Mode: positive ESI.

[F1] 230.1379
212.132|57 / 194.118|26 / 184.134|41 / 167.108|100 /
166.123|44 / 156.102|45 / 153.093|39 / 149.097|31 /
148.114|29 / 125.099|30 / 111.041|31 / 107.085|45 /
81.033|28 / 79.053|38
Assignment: Ion formula C11H20NO4+; adduct and structure open. Retention 113 s.
Fragment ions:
- 79.053 C6H7+
- 81.033 C5H5O+
- 107.085 C8H11+
- 149.097 C10H13O+ (CH7NO3 lost)
- 156.102 C8H14NO2+ (C3H6O2 lost)
- 166.123 C10H16NO+ (CH2O2 + H2O lost)
- 167.108 C10H15O2+ (CH5NO2 lost)
- 184.134 C10H18NO2+ (CH2O2 lost)
- 194.118 C11H16NO2+ (2 H2O lost)

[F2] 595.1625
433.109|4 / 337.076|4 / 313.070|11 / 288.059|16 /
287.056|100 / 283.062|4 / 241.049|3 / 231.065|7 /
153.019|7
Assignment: Ion formula C27H31O15+; adduct and structure open. Retention 123 s.
Fragment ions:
- 153.019 C7H5O4+
- 231.065 C13H11O4+
- 283.062 C16H11O5+
- 287.056 C15H11O6+
- 313.070 C17H13O6+

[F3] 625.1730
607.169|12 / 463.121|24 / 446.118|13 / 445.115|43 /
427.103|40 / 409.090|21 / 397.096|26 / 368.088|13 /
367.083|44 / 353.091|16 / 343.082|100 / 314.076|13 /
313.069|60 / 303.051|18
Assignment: Ion formula C28H33O16+; adduct and structure open. Likely class: Flavonoids. Retention 123 s.
Fragment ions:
- 303.051 C15H11O7+
- 313.069 C17H13O6+
- 343.082 C18H15O7+
- 353.091 C9H21O14+
- 445.115 C22H21O10+
- 463.121 C22H23O11+
- 607.169 C28H31O15+ (H2O lost)

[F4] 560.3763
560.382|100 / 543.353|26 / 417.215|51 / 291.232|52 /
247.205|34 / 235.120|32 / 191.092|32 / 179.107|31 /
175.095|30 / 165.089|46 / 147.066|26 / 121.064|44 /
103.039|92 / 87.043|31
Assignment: Ion formula C29H54NO9+; adduct and structure open. Retention 246 s.
Fragment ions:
- 87.043 C4H7O2+
- 103.039 C4H7O3+
- 121.064 C8H9O+
- 147.066 C6H11O4+
- 175.095 C8H15O4+
- 179.107 C11H15O2+
- 191.092 C8H15O5+
- 247.205 C17H27O+
- 291.232 C19H31O2+
- 417.215 C20H33O9+
- 543.353 C29H51O9+ (NH3 lost)
- 560.382 C29H54NO9+ precursor

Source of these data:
MS platform: Maxis II HD Bruker q-TOF
Sample metadata: material: 3-(1-hydroxyhexyl)-5-(hydroxymethyl)oxolan-2-one; run type: standard
Dataset: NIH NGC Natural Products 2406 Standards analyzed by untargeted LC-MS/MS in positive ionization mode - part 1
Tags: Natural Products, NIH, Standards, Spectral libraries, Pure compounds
